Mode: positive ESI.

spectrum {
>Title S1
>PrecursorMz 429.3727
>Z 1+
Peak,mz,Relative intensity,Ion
1,57.071,11,C4H9+
2,71.086,9,C5H11+
3,85.102,7,C6H13+
4,95.086,4,C7H11+
5,149.096,7,C10H13O+
6,163.112,20,C11H15O+
7,165.091,100,C10H13O2+
8,175.112,5,C12H15O+
9,177.091,9,C11H13O2+
10,191.107,10,C12H15O2+
11,205.122,14,C13H17O2+
12,219.138,9,C14H19O2+
13,233.153,5,C15H21O2+
14,429.373,54,precursor
}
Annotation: Ion formula C29H49O2+; adduct and structure open. Class: Prenol lipids. (p = 0.99). Eluted at 7.4 min.

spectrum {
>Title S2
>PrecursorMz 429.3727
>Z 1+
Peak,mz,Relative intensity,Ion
1,57.071,10,C4H9+
2,71.086,11,C5H11+
3,85.102,7,C6H13+
4,95.086,5,C7H11+
5,149.096,7,C10H13O+
6,163.112,19,C11H15O+
7,165.091,100,C10H13O2+
8,175.112,6,C12H15O+
9,177.091,9,C11H13O2+
10,191.107,11,C12H15O2+
11,205.122,13,C13H17O2+
12,219.138,9,C14H19O2+
13,233.154,5,C15H21O2+
14,429.373,52,precursor
}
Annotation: Ion formula C29H49O2+; adduct and structure open. Class: Prenol lipids. (p = 0.99). Eluted at 7.5 min.

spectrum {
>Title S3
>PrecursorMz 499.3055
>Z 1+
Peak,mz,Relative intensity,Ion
1,163.148,10,C12H19+
2,175.149,9,C13H19+
3,187.148,42,C14H19+
4,189.163,9,C14H21+
5,201.165,10,
6,233.154,10,C15H21O2+
7,247.133,9,C15H19O3+
8,389.286,18,C28H37O+
9,407.295,49,C28H39O2+ loss of C2H4O4
10,417.279,15,C29H37O2+ loss of CH6O4
11,435.289,68,C29H39O3+ loss of CH2O2 + H2O
12,453.301,100,C29H41O4+ loss of CH2O2
13,463.285,8,C30H39O4+ loss of 2 H2O
14,481.297,23,C30H41O5+ loss of H2O
}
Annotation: Ion formula C30H43O6+; adduct and structure open. (p = 1.00). Eluted at 7.5 min.

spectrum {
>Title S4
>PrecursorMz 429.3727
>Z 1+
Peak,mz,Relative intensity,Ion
1,57.071,10,C4H9+
2,71.086,10,C5H11+
3,85.102,7,C6H13+
4,149.096,7,C10H13O+
5,163.112,21,C11H15O+
6,165.091,100,C10H13O2+
7,175.112,6,C12H15O+
8,177.091,9,C11H13O2+
9,191.107,10,C12H15O2+
10,205.122,13,C13H17O2+
11,219.138,9,C14H19O2+
12,233.154,4,C15H21O2+
13,401.341,4,
14,429.373,54,precursor
}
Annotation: Ion formula C29H49O2+; adduct and structure open. Class: Prenol lipids. (p = 0.99). Eluted at 7.5 min.

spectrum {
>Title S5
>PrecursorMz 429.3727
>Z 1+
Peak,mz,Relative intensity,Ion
1,57.071,11,C4H9+
2,71.086,9,C5H11+
3,85.102,6,C6H13+
4,95.086,5,C7H11+
5,149.096,7,C10H13O+
6,163.112,21,C11H15O+
7,165.091,100,C10H13O2+
8,175.112,5,C12H15O+
9,177.091,9,C11H13O2+
10,191.107,11,C12H15O2+
11,205.122,13,C13H17O2+
12,219.138,10,C14H19O2+
13,233.154,5,C15H21O2+
14,429.373,56,precursor
}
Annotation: Ion formula C29H49O2+; adduct and structure open. Class: Prenol lipids. (p = 0.99). Eluted at 7.5 min.

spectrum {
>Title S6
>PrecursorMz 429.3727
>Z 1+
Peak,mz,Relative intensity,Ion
1,57.071,10,C4H9+
2,71.086,9,C5H11+
3,85.102,6,C6H13+
4,95.086,5,C7H11+
5,149.096,7,C10H13O+
6,163.112,20,C11H15O+
7,165.091,100,C10H13O2+
8,175.112,6,C12H15O+
9,177.091,8,C11H13O2+
10,191.107,10,C12H15O2+
11,201.127,4,C14H17O+
12,205.122,12,C13H17O2+
13,219.138,9,C14H19O2+
14,429.373,54,precursor
}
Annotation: Ion formula C29H49O2+; adduct and structure open. Class: Prenol lipids. (p = 0.99). Eluted at 7.5 min.

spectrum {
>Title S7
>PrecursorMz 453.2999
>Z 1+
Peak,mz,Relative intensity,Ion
1,153.091,17,C9H13O2+
2,157.101,36,C12H13+
3,241.195,13,C18H25+
4,251.179,30,C19H23+
5,253.195,100,C19H25+
6,267.211,22,C20H27+
7,297.185,27,C20H25O2+
8,311.200,12,C21H27O2+
9,339.196,9,C22H27O3+
10,357.206,13,C22H29O4+ loss of C7H12
11,393.278,22,C27H37O2+ loss of C2H4O2
12,407.294,11,C28H39O2+ loss of CH2O2
13,435.290,11,C29H39O3+ loss of H2O
14,453.300,49,precursor
}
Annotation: Ion formula C29H41O4+; adduct and structure open. (p = 1.00). Eluted at 7.5 min.

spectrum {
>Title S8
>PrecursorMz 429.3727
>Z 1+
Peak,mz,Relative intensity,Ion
1,57.071,10,C4H9+
2,71.086,9,C5H11+
3,85.102,6,C6H13+
4,95.086,4,C7H11+
5,149.096,7,C10H13O+
6,163.112,19,C11H15O+
7,165.091,100,C10H13O2+
8,175.112,6,C12H15O+
9,177.091,9,C11H13O2+
10,191.107,10,C12H15O2+
11,205.122,14,C13H17O2+
12,219.138,9,C14H19O2+
13,233.154,5,C15H21O2+
14,429.373,50,precursor
}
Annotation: Ion formula C29H49O2+; adduct and structure open. Class: Prenol lipids. (p = 0.99). Eluted at 7.5 min.

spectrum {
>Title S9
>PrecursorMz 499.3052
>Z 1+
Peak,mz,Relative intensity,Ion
1,157.101,15,C12H13+
2,201.164,9,C15H21+
3,217.158,9,C15H21O+
4,251.179,10,C19H23+
5,253.195,38,C19H25+
6,297.185,14,C20H25O2+
7,305.174,10,
8,357.205,16,C22H29O4+
9,393.279,20,C27H37O2+
10,407.294,16,C28H39O2+ loss of C2H4O4
11,435.289,30,C29H39O3+ loss of CH2O2 + H2O
12,439.284,13,C28H39O4+ loss of C2H4O2
13,453.300,100,C29H41O4+ loss of CH2O2
14,499.306,80,precursor
}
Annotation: Ion formula C30H43O6+; adduct and structure open. (p = 0.98). Eluted at 7.5 min.

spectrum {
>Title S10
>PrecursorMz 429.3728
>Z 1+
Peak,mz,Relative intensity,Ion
1,57.071,10,C4H9+
2,71.086,11,C5H11+
3,85.102,6,C6H13+
4,149.096,6,C10H13O+
5,163.112,21,C11H15O+
6,165.091,100,C10H13O2+
7,175.112,6,C12H15O+
8,177.091,8,C11H13O2+
9,191.107,10,C12H15O2+
10,205.122,14,C13H17O2+
11,219.138,9,C14H19O2+
12,233.153,5,C15H21O2+
13,401.340,4,
14,429.373,56,precursor
}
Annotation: Ion formula C29H49O2+; adduct and structure open. Class: Prenol lipids. (p = 0.99). Eluted at 7.6 min.

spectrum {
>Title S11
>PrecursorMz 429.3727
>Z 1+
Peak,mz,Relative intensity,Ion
1,57.071,10,C4H9+
2,71.086,9,C5H11+
3,85.102,6,C6H13+
4,149.096,7,C10H13O+
5,163.112,22,C11H15O+
6,165.091,100,C10H13O2+
7,175.112,5,C12H15O+
8,177.091,8,C11H13O2+
9,191.107,10,C12H15O2+
10,205.122,13,C13H17O2+
11,219.138,9,C14H19O2+
12,233.154,5,C15H21O2+
13,401.341,4,
14,429.373,55,precursor
}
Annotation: Ion formula C29H49O2+; adduct and structure open. Class: Prenol lipids. (p = 0.99). Eluted at 7.6 min.

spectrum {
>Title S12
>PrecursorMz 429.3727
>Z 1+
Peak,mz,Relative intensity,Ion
1,57.071,11,C4H9+
2,71.086,10,C5H11+
3,85.102,6,C6H13+
4,95.086,4,C7H11+
5,149.096,7,C10H13O+
6,163.112,20,C11H15O+
7,165.091,100,C10H13O2+
8,175.112,5,C12H15O+
9,177.091,8,C11H13O2+
10,191.107,10,C12H15O2+
11,205.122,13,C13H17O2+
12,219.138,8,C14H19O2+
13,233.153,5,C15H21O2+
14,429.373,58,precursor
}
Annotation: Ion formula C29H49O2+; adduct and structure open. Class: Prenol lipids. (p = 0.99). Eluted at 7.6 min.

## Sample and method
Source: Theobroma cacao
MS platform: Orbitrap Fusion
Run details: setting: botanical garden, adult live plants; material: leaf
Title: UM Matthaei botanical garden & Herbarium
Keywords: Plant peptides
